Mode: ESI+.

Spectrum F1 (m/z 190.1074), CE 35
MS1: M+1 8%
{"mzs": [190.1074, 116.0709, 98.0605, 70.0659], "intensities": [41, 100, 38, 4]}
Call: The ion is C8H16NO4+. Likely class: Carboxylic acids and derivatives. Observed at 8.9 min.
Fragment ions: 190.1074 C8H16NO4+ precursor; 116.0709 C5H10NO2+ loss of C3H6O2; 98.0605 C5H8NO+ loss of C3H8O3; 70.0659 C4H8N+

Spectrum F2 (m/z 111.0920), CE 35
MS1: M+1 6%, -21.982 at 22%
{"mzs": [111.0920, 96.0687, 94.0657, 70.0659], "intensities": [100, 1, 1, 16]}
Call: The ion is C6H11N2+. Observed at 9.0 min.
Fragment ions: 111.0920 C6H11N2+ precursor; 70.0659 C4H8N+ loss of C2H3N

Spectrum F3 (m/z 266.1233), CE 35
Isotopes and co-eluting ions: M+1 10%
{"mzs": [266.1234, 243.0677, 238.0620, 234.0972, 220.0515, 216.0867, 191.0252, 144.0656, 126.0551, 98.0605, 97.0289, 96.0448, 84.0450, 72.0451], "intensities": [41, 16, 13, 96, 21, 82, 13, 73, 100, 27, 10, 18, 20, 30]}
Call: Ion C10H20NO7+, likely [M+H]+ of C10H19NO7; structure open. Likely class: Organooxygen compounds. Observed at 8.9 min.
Fragment ions: 266.1234 C10H20NO7+ precursor; 234.0972 C9H16NO6+ loss of CH4O; 216.0867 C9H14NO5+ loss of CH6O2; 144.0656 C6H10NO3+; 126.0551 C6H8NO2+; 98.0605 C5H8NO+; 97.0289 C5H5O2+; 96.0448 C5H6NO+; 84.0450 C4H6NO+; 72.0451 C3H6NO+
Structure candidates for C10H19NO7 [M+H]+, most likely first: COC1OC(CO)C(O)C(OC(C)C(=O)O)C1N (in silico) 0.17; other 0.83

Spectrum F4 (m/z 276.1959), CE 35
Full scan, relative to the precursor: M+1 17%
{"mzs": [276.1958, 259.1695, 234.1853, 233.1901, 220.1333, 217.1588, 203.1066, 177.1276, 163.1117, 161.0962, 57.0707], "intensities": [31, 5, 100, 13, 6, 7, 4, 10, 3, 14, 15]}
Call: The ion is C17H26NO2+. Observed at 9.0 min.
Fragment ions: 276.1958 C17H26NO2+ precursor; 259.1695 C17H23O2+ loss of NH3; 234.1853 C15H24NO+ loss of C2H2O; 233.1901 C16H25O+ loss of HNCO; 220.1333 C13H18NO2+ loss of C4H8; 217.1588 C15H21O+ loss of C2H5NO; 203.1066 C13H15O2+ loss of C4H11N; 177.1276 C12H17O+ loss of C5H9NO; 161.0962 C11H13O+; 57.0707 C4H9+
Structure candidates for C17H25NO2 [M+H]+, most likely first: CC(C)(C)c1cc(C2CC(=O)N2)cc(C(C)(C)C)c1O (in silico) 0.10; 3-(3,5-ditert-butyl-2-hydroxyphenyl)prop-2-enamide, CC(C)(C)c1cc(C=CC(N)=O)c(O)c(C(C)(C)C)c1 0.03; other 0.87

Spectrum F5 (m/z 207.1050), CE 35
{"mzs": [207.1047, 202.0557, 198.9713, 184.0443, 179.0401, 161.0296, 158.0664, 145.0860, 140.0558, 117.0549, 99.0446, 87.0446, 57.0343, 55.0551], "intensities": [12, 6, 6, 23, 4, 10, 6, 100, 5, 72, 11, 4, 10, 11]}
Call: Ion C9H19O3S+, likely [M]+ of C9H19O3S; structure open. Observed at 9.0 min.
Fragment ions: 207.1047 C9H19O3S+ precursor; 145.0860 C7H13O3+ loss of C2H6S; 117.0549 C5H9O3+ loss of C4H10S; 99.0446 C5H7O2+; 87.0446 C4H7O2+; 57.0343 C3H5O+; 55.0551 C4H7+
Structure candidates for C9H19O3S [M]+, most likely first: CCOC(=O)CC(O)CC[S+](C)C (in silico) 0.21; other 0.79

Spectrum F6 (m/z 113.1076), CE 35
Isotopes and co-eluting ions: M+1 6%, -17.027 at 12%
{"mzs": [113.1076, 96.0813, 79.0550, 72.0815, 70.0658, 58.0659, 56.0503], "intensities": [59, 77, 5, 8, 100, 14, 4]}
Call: Ion C6H13N2+, likely [M+H]+ of C6H12N2; structure open. Observed at 8.9 min.
Fragment ions: 113.1076 C6H13N2+ precursor; 96.0813 C6H10N+ loss of NH3; 72.0815 C4H10N+ loss of C2H3N; 70.0658 C4H8N+ loss of C2H5N; 58.0659 C3H8N+ loss of C3H5N; 56.0503 C3H6N+ loss of C3H7N

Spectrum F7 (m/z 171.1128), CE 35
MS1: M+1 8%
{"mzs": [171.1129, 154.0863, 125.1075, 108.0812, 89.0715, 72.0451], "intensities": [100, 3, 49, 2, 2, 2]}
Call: Ion C8H15N2O2+, likely [M+H]+ of C8H14N2O2; structure open. Observed at 8.9 min.
Fragment ions: 171.1129 C8H15N2O2+ precursor; 154.0863 C8H12NO2+ loss of NH3; 125.1075 C7H13N2+ loss of CH2O2; 89.0715 C3H9N2O+ loss of C5H6O

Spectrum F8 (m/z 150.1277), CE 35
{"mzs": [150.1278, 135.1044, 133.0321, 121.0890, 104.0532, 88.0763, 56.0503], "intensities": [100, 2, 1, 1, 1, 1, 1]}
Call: The ion is C10H16N+. Observed at 9.1 min.
Fragment ions: 150.1278 C10H16N+ precursor; 135.1044 C9H13N+•; 121.0890 C8H11N+•; 56.0503 C3H6N+ loss of C7H10

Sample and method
Mass spectrometer: Q Exactive
Preparation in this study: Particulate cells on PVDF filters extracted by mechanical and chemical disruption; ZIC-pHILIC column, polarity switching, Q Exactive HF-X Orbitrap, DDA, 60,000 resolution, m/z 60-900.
Method: HILIC positive mode DDA
Material: standard mix of compounds in water
Run type: standard
This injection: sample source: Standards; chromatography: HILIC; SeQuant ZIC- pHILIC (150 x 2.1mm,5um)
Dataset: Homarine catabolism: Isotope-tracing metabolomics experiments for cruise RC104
